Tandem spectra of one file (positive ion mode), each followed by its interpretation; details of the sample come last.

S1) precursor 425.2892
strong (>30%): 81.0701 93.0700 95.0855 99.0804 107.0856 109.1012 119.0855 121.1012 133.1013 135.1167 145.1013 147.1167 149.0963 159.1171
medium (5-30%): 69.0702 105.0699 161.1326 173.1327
Ion formula C24H41O6+; adduct and structure open. Class: Prenol lipids. Retention time: 278 s.
Peaks: 173.1327 = C13H17+; 161.1326 = C12H17+; 159.1171 = C12H15+; 149.0963 = C10H13O+; 147.1167 = C11H15+; 145.1013 = C11H13+; 135.1167 = C10H15+; 133.1013 = C10H13+; 119.0855 = C9H11+; 109.1012 = C8H13+; 107.0856 = C8H11+; 105.0699 = C8H9+; 99.0804 = C6H11O+; 95.0855 = C7H11+; 93.0700 = C7H9+; 81.0701 = C6H9+; 69.0702 = C5H9+

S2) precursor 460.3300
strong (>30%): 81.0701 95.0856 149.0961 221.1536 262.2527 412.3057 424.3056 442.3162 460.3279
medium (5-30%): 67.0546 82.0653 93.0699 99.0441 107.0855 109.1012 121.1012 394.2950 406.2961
Ion formula C24H46NO7+; adduct and structure open. Retention time: 281 s.
Peaks: 460.3279 = precursor; 442.3162 = C24H44NO6+; 424.3056 = C24H42NO5+; 412.3057 = C23H42NO5+; 406.2961 = C24H40NO4+; 394.2950 = C23H40NO4+; 262.2527 = C18H32N+; 221.1536 = C14H21O2+; 149.0961 = C10H13O+; 109.1012 = C8H13+; 107.0855 = C8H11+; 99.0441 = C5H7O2+; 95.0856 = C7H11+; 93.0699 = C7H9+; 82.0653 = C5H8N+; 81.0701 = C6H9+; 67.0546 = C5H7+

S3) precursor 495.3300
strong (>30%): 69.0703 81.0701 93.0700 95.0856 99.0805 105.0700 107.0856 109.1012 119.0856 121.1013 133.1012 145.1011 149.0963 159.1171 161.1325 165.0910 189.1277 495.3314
Ion formula C28H47O7+; adduct and structure open. Retention time: 285 s.
Possible structures for C28H46O7 [M+H]+ (probability): Pladienolide A, CCC(O)C(C)C1OC1CC(C)C=CC=C(C)C1OC(=O)CC(O)CCC(C)(O)C(O)C=CC1C 0.10; CCC(O)C(C)C1OC1CC(C)C=CC=CC1OC(=O)C(C)C(O)CCC(C)(O)C(O)C=CC1C 0.07; CCC(O)C(C)C1OC1CC(C)(O)C=CC=C(C)C1OC(=O)CC(O)CCC(C)(O)CC=CC1C 0.04; CCC(O)C(C)C1OC1CC(C)C=CC=C(C)C1OC(=O)CC(O)CCC(C)(O)CCC(=O)C1C 0.03; something else 0.76
Peaks: 495.3314 = precursor; 189.1277 = C13H17O+; 165.0910 = C10H13O2+; 161.1325 = C12H17+; 159.1171 = C12H15+; 149.0963 = C10H13O+; 145.1011 = C11H13+; 133.1012 = C10H13+; 119.0856 = C9H11+; 109.1012 = C8H13+; 107.0856 = C8H11+; 105.0700 = C8H9+; 99.0805 = C6H11O+; 95.0856 = C7H11+; 93.0700 = C7H9+; 81.0701 = C6H9+; 69.0703 = C5H9+

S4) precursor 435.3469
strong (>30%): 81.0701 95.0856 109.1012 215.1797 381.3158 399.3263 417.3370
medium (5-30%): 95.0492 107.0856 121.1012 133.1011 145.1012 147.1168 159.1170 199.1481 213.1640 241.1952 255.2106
Ion formula C27H47O4+; adduct and structure open. Class: Steroids and steroid derivatives. Retention time: 287 s.
Peaks: 417.3370 = C27H45O3+; 399.3263 = C27H43O2+; 381.3158 = C27H41O+; 215.1797 = C16H23+; 213.1640 = C16H21+; 199.1481 = C15H19+; 159.1170 = C12H15+; 147.1168 = C11H15+; 145.1012 = C11H13+; 133.1011 = C10H13+; 109.1012 = C8H13+; 107.0856 = C8H11+; 95.0856 = C7H11+; 95.0492 = C6H7O+; 81.0701 = C6H9+

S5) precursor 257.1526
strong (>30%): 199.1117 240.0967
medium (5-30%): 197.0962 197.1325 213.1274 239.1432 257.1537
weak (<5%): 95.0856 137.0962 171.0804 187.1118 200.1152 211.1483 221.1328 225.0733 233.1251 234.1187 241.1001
Ion formula C17H21O2+; adduct and structure open. Retention time: 288 s.
Peaks: 257.1537 = precursor; 239.1432 = C17H19O+; 213.1274 = C15H17O+; 199.1117 = C14H15O+; 197.1325 = C15H17+; 197.0962 = C14H13O+

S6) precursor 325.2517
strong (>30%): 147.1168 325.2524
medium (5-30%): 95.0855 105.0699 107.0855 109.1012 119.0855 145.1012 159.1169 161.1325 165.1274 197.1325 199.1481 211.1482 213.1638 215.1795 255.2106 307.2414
Ion formula C23H33O+; adduct and structure open. Retention time: 289 s.
Peaks: 325.2524 = precursor; 307.2414 = C23H31+; 255.2106 = C19H27+; 215.1795 = C16H23+; 213.1638 = C16H21+; 211.1482 = C16H19+; 199.1481 = C15H19+; 197.1325 = C15H17+; 165.1274 = C11H17O+; 161.1325 = C12H17+; 159.1169 = C12H15+; 147.1168 = C11H15+; 145.1012 = C11H13+; 119.0855 = C9H11+; 109.1012 = C8H13+; 107.0855 = C8H11+; 105.0699 = C8H9+; 95.0855 = C7H11+

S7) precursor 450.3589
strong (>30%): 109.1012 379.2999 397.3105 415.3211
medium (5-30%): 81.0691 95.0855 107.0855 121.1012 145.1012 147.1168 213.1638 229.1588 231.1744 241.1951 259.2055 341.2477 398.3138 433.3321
Level 3: related to the [M+NH4]+ ion of trihydroxycholestanoic acid, CC(CCCC(C)C1CCC2C3C(O)CC4CC(O)CCC4(C)C3CC(O)C12C)C(=O)O, with -H2O (-18.0106 Da). 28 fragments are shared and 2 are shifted. Ion formula C27H48NO4+. The formula is firmer than the structure. Retention time: 291 s.
Peaks: 433.3321 = C27H45O4+; 415.3211 = C27H43O3+; 397.3105 = C27H41O2+; 379.2999 = C27H39O+; 241.1951 = C18H25+; 213.1638 = C16H21+; 147.1168 = C11H15+; 145.1012 = C11H13+; 109.1012 = C8H13+; 107.0855 = C8H11+; 95.0855 = C7H11+; 81.0691 = C6H9+

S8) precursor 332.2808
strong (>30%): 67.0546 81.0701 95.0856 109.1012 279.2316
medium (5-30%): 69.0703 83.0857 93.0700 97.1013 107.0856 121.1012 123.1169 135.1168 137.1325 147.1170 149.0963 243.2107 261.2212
C18H38NO4+; most likely C18H34O4 as [M+NH4]+. No structure assigned. Retention time: 292 s.
Peaks: 279.2316 = C18H31O2+; 261.2212 = C18H29O+; 243.2107 = C18H27+; 149.0963 = C10H13O+; 147.1170 = C11H15+; 137.1325 = C10H17+; 135.1168 = C10H15+; 123.1169 = C9H15+; 109.1012 = C8H13+; 107.0856 = C8H11+; 97.1013 = C7H13+; 95.0856 = C7H11+; 93.0700 = C7H9+; 83.0857 = C6H11+; 81.0701 = C6H9+; 69.0703 = C5H9+; 67.0546 = C5H7+

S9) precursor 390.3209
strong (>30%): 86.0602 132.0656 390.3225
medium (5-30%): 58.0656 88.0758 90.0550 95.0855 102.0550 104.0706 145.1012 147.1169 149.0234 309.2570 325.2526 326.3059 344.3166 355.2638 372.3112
C21H44NO5+; most likely C21H43NO5 as [M+H]+. No structure assigned. Retention time: 298 s.
Possible structures for C21H43NO5 [M+H]+ (probability): CCCCCCCCCCCCCCC(O)C(O)C(CO)NC(C)C(=O)O (in silico) 0.18; something else 0.82
Peaks: 390.3225 = precursor; 372.3112 = C21H42NO4+; 344.3166 = C20H42NO3+; 326.3059 = C20H40NO2+; 147.1169 = C11H15+; 145.1012 = C11H13+; 132.0656 = C5H10NO3+; 104.0706 = C4H10NO2+; 102.0550 = C4H8NO2+; 95.0855 = C7H11+; 90.0550 = C3H8NO2+; 88.0758 = C4H10NO+; 86.0602 = C4H8NO+; 58.0656 = C3H8N+

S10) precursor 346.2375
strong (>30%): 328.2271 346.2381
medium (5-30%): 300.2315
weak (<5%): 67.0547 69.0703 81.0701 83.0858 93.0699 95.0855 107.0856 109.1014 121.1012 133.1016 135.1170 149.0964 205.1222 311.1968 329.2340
C21H32NO3+; most likely C21H31NO3 as [M+H]+. No structure assigned. Retention time: 298 s.
Possible structures for C21H31NO3 [M+H]+ (probability): CC12CCC3C(CC4(O)C5CCN4CCC35C)C1CC1OC(=O)CC12 0.07; CC(C(=O)O)C1CCC2C3CCC4NC(=O)C=CC4(C)C3CCC12C 0.05; something else 0.88
Peaks: 346.2381 = precursor; 328.2271 = C21H30NO2+; 300.2315 = C20H30NO+; 205.1222 = C13H17O2+; 149.0964 = C10H13O+; 135.1170 = C10H15+; 133.1016 = C10H13+; 109.1014 = C8H13+; 107.0856 = C8H11+; 95.0855 = C7H11+; 93.0699 = C7H9+; 83.0858 = C6H11+; 81.0701 = C6H9+; 69.0703 = C5H9+; 67.0547 = C5H7+

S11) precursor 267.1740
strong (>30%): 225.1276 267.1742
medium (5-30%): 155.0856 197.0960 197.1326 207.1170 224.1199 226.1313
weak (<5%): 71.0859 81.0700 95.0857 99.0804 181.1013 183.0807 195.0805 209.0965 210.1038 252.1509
Ion formula C19H23O+; adduct and structure open. Retention time: 299 s.
Peaks: 267.1742 = precursor; 225.1276 = C16H17O+; 224.1199 = C16H16O+•; 207.1170 = C16H15+; 197.1326 = C15H17+; 197.0960 = C14H13O+; 155.0856 = C12H11+

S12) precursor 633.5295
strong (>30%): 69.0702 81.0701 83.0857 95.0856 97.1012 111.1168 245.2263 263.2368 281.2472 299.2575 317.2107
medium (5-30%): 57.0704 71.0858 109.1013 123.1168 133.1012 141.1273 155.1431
Ion formula C36H73O8+; adduct and structure open. Class: Fatty Acyls. Retention time: 303 s.
Peaks: 317.2107 = C20H29O3+; 299.2575 = C18H35O3+; 281.2472 = C18H33O2+; 263.2368 = C18H31O+; 245.2263 = C18H29+; 155.1431 = C10H19O+; 141.1273 = C9H17O+; 133.1012 = C10H13+; 123.1168 = C9H15+; 111.1168 = C8H15+; 109.1013 = C8H13+; 97.1012 = C7H13+; 95.0856 = C7H11+; 83.0857 = C6H11+; 81.0701 = C6H9+; 71.0858 = C5H11+; 69.0702 = C5H9+; 57.0704 = C4H9+

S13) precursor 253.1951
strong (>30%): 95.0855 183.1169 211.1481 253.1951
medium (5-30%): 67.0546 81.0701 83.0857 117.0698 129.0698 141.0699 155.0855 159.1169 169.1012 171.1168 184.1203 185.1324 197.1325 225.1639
Ion formula C19H25+; adduct and structure open. Retention time: 305 s.
Peaks: 253.1951 = precursor; 225.1639 = C17H21+; 211.1481 = C16H19+; 197.1325 = C15H17+; 185.1324 = C14H17+; 183.1169 = C14H15+; 171.1168 = C13H15+; 169.1012 = C13H13+; 159.1169 = C12H15+; 155.0855 = C12H11+; 141.0699 = C11H9+; 129.0698 = C10H9+; 117.0698 = C9H9+; 95.0855 = C7H11+; 83.0857 = C6H11+; 81.0701 = C6H9+; 67.0546 = C5H7+

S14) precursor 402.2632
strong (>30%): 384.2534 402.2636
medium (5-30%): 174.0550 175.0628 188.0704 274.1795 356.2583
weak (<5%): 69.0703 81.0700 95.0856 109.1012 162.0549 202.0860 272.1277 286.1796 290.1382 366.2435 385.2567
C24H36NO4+; most likely C24H35NO4 as [M+H]+. No structure assigned. Retention time: 307 s.
Peaks: 402.2636 = precursor; 384.2534 = C24H34NO3+; 366.2435 = C24H32NO2+; 356.2583 = C23H34NO2+; 290.1382 = C16H20NO4+; 286.1796 = C18H24NO2+; 274.1795 = C17H24NO2+; 272.1277 = C16H18NO3+; 202.0860 = C12H12NO2+; 188.0704 = C11H10NO2+; 175.0628 = C10H9NO2+•; 174.0550 = C10H8NO2+; 162.0549 = C9H8NO2+; 109.1012 = C8H13+; 95.0856 = C7H11+; 81.0700 = C6H9+; 69.0703 = C5H9+

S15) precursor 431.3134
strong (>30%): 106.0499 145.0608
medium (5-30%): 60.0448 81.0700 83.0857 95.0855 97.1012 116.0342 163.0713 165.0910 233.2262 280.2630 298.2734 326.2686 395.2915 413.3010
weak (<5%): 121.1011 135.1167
C22H43N2O6+; most likely C22H42N2O6 as [M+H]+. No structure assigned. Class: Carboxylic acids and derivatives. Retention time: 309 s.
Possible structures for C22H42N2O6 [M+H]+ (probability): N-3-hydroxy-13-methyl-hexadecanoyl glycyl-serine, CC(C)CCCCCCCCCCCC(O)CC(=O)NCC(=O)NC(CO)C(=O)O 0.30; CCCCCCCCCCCCCCC(O)CC(=O)NCC(=O)NC(CO)C(=O)O (in silico) 0.03; CCCC(C)CCCCCCCCCC(O)CC(=O)NCC(=O)NC(CO)C(=O)O 0.03; something else 0.64
Peaks: 413.3010 = C22H41N2O5+; 395.2915 = C22H39N2O4+; 326.2686 = C19H36NO3+; 298.2734 = C18H36NO2+; 280.2630 = C18H34NO+; 233.2262 = C17H29+; 165.0910 = C10H13O2+; 163.0713 = C5H11N2O4+; 145.0608 = C5H9N2O3+; 135.1167 = C10H15+; 116.0342 = C4H6NO3+; 106.0499 = C3H8NO3+; 97.1012 = C7H13+; 95.0855 = C7H11+; 83.0857 = C6H11+; 81.0700 = C6H9+; 60.0448 = C2H6NO+

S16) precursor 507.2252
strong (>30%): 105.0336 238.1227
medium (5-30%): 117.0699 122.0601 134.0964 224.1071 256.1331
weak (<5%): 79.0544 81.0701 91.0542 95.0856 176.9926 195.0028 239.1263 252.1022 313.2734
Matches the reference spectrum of Asperphenamate. Formula C32H30N2O4, ion [M+H]+, structure O=C(NC(COC(=O)C(Cc1ccccc1)NC(=O)c1ccccc1)Cc1ccccc1)c1ccccc1. Compound class: Carboxylic acids and derivatives. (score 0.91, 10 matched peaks). Retention time: 309 s.
Peaks: 256.1331 = C16H18NO2+; 252.1022 = C16H14NO2+; 238.1227 = C16H16NO+; 224.1071 = C15H14NO+; 134.0964 = C9H12N+; 122.0601 = C7H8NO+; 117.0699 = C9H9+; 105.0336 = C7H5O+ benzoyl; 91.0542 = C7H7+ benzyl/tropylium; 79.0544 = C6H7+

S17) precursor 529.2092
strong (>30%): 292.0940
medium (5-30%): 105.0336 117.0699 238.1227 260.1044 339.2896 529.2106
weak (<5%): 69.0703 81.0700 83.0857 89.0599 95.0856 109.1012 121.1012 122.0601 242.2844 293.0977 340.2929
[M+Na]+ of C32H30N2O4. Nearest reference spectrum Asperphenamate, O=C(NC(COC(=O)C(Cc1ccccc1)NC(=O)c1ccccc1)Cc1ccccc1)c1ccccc1; the fit is partial, so an isomer is as likely. Class: Carboxylic acids and derivatives. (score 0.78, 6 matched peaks). Retention time: 309 s.
Peaks: 529.2106 = precursor; 292.0940 = C16H15NNaO3+; 260.1044 = C16H15NNaO+; 238.1227 = C16H16NO+; 122.0601 = C7H8NO+; 117.0699 = C9H9+; 105.0336 = C7H5O+

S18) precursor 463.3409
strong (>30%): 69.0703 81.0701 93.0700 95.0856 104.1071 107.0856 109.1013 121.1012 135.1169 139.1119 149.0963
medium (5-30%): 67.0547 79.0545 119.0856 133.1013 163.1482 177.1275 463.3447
Ion formula C28H47O5+; adduct and structure open. Retention time: 310 s.
Peaks: 463.3447 = precursor; 177.1275 = C12H17O+; 163.1482 = C12H19+; 149.0963 = C10H13O+; 139.1119 = C9H15O+; 135.1169 = C10H15+; 133.1013 = C10H13+; 119.0856 = C9H11+; 109.1013 = C8H13+; 107.0856 = C8H11+; 95.0856 = C7H11+; 93.0700 = C7H9+; 81.0701 = C6H9+; 79.0545 = C6H7+; 69.0703 = C5H9+; 67.0547 = C5H7+

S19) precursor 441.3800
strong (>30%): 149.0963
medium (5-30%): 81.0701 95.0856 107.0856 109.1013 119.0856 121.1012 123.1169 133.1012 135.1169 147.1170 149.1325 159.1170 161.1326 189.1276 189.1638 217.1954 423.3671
Level 4: C24H48N4O3 | [M+H]+. Retention time: 310 s.
Peaks: 423.3671 = C24H47N4O2+; 217.1954 = C16H25+; 189.1638 = C14H21+; 189.1276 = C13H17O+; 161.1326 = C12H17+; 159.1170 = C12H15+; 149.1325 = C11H17+; 149.0963 = C10H13O+; 147.1170 = C11H15+; 135.1169 = C10H15+; 133.1012 = C10H13+; 123.1169 = C9H15+; 119.0856 = C9H11+; 109.1013 = C8H13+; 107.0856 = C8H11+; 95.0856 = C7H11+; 81.0701 = C6H9+

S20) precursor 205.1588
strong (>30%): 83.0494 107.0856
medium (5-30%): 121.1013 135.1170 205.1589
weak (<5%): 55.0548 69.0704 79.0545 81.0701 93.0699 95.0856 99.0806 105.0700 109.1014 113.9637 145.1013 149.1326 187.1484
Ion formula C14H21O+; adduct and structure open. May be an in-source fragment. Retention time: 311 s.
Peaks: 205.1589 = precursor; 187.1484 = C14H19+; 135.1170 = C10H15+; 107.0856 = C8H11+; 105.0700 = C8H9+; 83.0494 = C5H7O+; 81.0701 = C6H9+; 79.0545 = C6H7+

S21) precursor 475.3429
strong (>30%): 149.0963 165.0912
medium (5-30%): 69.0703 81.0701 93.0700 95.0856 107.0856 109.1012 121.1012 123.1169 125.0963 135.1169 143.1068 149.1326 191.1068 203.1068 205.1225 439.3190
C29H47O5+; most likely C29H46O5 as [M+H]+. No structure assigned. Class: Prenol lipids. Retention time: 311 s.
Peaks: 439.3190 = C29H43O3+; 205.1225 = C13H17O2+; 203.1068 = C13H15O2+; 191.1068 = C12H15O2+; 165.0912 = C10H13O2+; 149.1326 = C11H17+; 149.0963 = C10H13O+; 143.1068 = C8H15O2+; 135.1169 = C10H15+; 125.0963 = C8H13O+; 123.1169 = C9H15+; 109.1012 = C8H13+; 107.0856 = C8H11+; 95.0856 = C7H11+; 93.0700 = C7H9+; 81.0701 = C6H9+; 69.0703 = C5H9+

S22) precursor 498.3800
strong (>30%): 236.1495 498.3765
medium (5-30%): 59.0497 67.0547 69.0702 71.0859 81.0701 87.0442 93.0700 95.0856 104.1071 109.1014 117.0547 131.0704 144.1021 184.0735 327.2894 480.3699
Lipid: LDGTS 18:2 (C28H51NO6, [M+H]+). Retention time: 312 s.
Peaks: 498.3765 = precursor; 480.3699 = C28H50NO5+; 327.2894 = C20H39O3+; 236.1495 = C10H22NO5+; 144.1021 = C7H14NO2+; 131.0704 = C6H11O3+; 117.0547 = C5H9O3+; 109.1014 = C8H13+; 95.0856 = C7H11+; 93.0700 = C7H9+; 87.0442 = C4H7O2+; 81.0701 = C6H9+; 71.0859 = C5H11+; 69.0702 = C5H9+; 67.0547 = C5H7+; 59.0497 = C3H7O+

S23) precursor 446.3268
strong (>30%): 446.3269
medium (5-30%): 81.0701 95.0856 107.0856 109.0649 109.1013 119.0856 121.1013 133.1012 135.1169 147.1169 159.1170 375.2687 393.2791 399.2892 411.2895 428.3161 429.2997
Ion formula C27H44NO4+; adduct and structure open. Retention time: 312 s.
Peaks: 446.3269 = precursor; 429.2997 = C27H41O4+; 428.3161 = C27H42NO3+; 411.2895 = C27H39O3+; 399.2892 = C26H39O3+; 393.2791 = C27H37O2+; 375.2687 = C27H35O+; 159.1170 = C12H15+; 147.1169 = C11H15+; 135.1169 = C10H15+; 133.1012 = C10H13+; 119.0856 = C9H11+; 109.1013 = C8H13+; 109.0649 = C7H9O+; 107.0856 = C8H11+; 95.0856 = C7H11+; 81.0701 = C6H9+

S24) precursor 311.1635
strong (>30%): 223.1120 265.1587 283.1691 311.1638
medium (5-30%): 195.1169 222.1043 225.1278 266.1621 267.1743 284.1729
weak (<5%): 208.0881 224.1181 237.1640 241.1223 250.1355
Ion formula C20H23O3+; adduct and structure open. Retention time: 314 s.
Peaks: 311.1638 = precursor; 283.1691 = C19H23O2+; 267.1743 = C19H23O+; 265.1587 = C19H21O+; 225.1278 = C16H17O+; 223.1120 = C16H15O+; 222.1043 = C16H14O+•; 195.1169 = C15H15+

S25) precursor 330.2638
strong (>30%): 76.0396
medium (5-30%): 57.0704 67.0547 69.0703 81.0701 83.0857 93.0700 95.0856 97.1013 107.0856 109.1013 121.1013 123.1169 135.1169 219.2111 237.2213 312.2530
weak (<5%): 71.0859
Level 2: 3-hydroxyhexadecanoyl glycine | C18H35NO4 | [M+H]+ | CCCCCCCCCCCCCC(O)CC(=O)NCC(=O)O The spectrum does not place double bonds or branches. Belongs to Organic acids and derivatives > Carboxylic acids and derivatives. Retention time: 315 s.
Peaks: 312.2530 = C18H34NO3+; 237.2213 = C16H29O+; 219.2111 = C16H27+; 135.1169 = C10H15+; 123.1169 = C9H15+; 109.1013 = C8H13+; 107.0856 = C8H11+; 97.1013 = C7H13+; 95.0856 = C7H11+; 93.0700 = C7H9+; 83.0857 = C6H11+; 81.0701 = C6H9+; 76.0396 = C2H6NO2+; 71.0859 = C5H11+; 69.0703 = C5H9+; 67.0547 = C5H7+; 57.0704 = C4H9+

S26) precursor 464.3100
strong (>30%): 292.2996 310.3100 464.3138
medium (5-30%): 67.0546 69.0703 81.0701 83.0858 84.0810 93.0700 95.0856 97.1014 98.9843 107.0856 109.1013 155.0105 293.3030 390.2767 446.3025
C23H47NO6P+; most likely C23H46NO6P as [M+H]+. No structure assigned. Class: Glycerophospholipids. Retention time: 315 s.
Possible structures for C23H46NO6P [M+H]+ (probability): CCCCCC=CCC=CCCCCCCCCNCCOP(=O)(O)OCC(O)CO (in silico) 0.13; something else 0.87
Peaks: 464.3138 = precursor; 446.3025 = C23H45NO5P+; 390.2767 = C20H41NO4P+; 310.3100 = C20H40NO+; 292.2996 = C20H38N+; 155.0105 = C3H8O5P+; 109.1013 = C8H13+; 107.0856 = C8H11+; 98.9843 = H4O4P+; 97.1014 = C7H13+; 95.0856 = C7H11+; 93.0700 = C7H9+; 84.0810 = C5H10N+; 83.0858 = C6H11+; 81.0701 = C6H9+; 69.0703 = C5H9+; 67.0546 = C5H7+

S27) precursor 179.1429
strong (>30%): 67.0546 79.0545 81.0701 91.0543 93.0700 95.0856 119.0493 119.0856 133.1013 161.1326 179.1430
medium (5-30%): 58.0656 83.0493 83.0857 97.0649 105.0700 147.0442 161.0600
Ion formula C12H19O+; adduct and structure open. Retention time: 315 s.
Peaks: 179.1430 = precursor; 161.1326 = C12H17+; 133.1013 = C10H13+; 119.0856 = C9H11+; 105.0700 = C8H9+; 97.0649 = C6H9O+; 95.0856 = C7H11+; 93.0700 = C7H9+; 91.0543 = C7H7+; 83.0857 = C6H11+; 83.0493 = C5H7O+; 81.0701 = C6H9+; 79.0545 = C6H7+; 67.0546 = C5H7+

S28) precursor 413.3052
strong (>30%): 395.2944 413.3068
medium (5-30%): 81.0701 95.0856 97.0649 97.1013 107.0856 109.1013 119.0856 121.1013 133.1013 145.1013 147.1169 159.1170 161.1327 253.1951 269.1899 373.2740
Ion formula C27H41O3+; adduct and structure open. Class: Steroids and steroid derivatives. Retention time: 316 s.
Peaks: 413.3068 = precursor; 395.2944 = C27H39O2+; 373.2740 = C24H37O3+; 269.1899 = C19H25O+; 253.1951 = C19H25+; 161.1327 = C12H17+; 159.1170 = C12H15+; 147.1169 = C11H15+; 145.1013 = C11H13+; 133.1013 = C10H13+; 119.0856 = C9H11+; 109.1013 = C8H13+; 107.0856 = C8H11+; 97.1013 = C7H13+; 97.0649 = C6H9O+; 95.0856 = C7H11+; 81.0701 = C6H9+

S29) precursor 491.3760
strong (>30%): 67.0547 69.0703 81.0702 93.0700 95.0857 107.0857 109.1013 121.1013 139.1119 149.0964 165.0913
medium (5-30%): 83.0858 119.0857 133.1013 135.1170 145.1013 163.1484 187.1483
Ion formula C30H51O5+; adduct and structure open. Retention time: 317 s.
Peaks: 187.1483 = C14H19+; 165.0913 = C10H13O2+; 163.1484 = C12H19+; 149.0964 = C10H13O+; 145.1013 = C11H13+; 139.1119 = C9H15O+; 135.1170 = C10H15+; 133.1013 = C10H13+; 119.0857 = C9H11+; 109.1013 = C8H13+; 107.0857 = C8H11+; 95.0857 = C7H11+; 93.0700 = C7H9+; 83.0858 = C6H11+; 81.0702 = C6H9+; 69.0703 = C5H9+; 67.0547 = C5H7+

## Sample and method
Source: Homo sapiens
MS platform: Q Exactive
Clinical group: healthy
Material: feces
Method: C18 positive ESI, Q Exactive
Extract: ethanol-water (9:1)
Title: Amerindians UrbanizationGradient
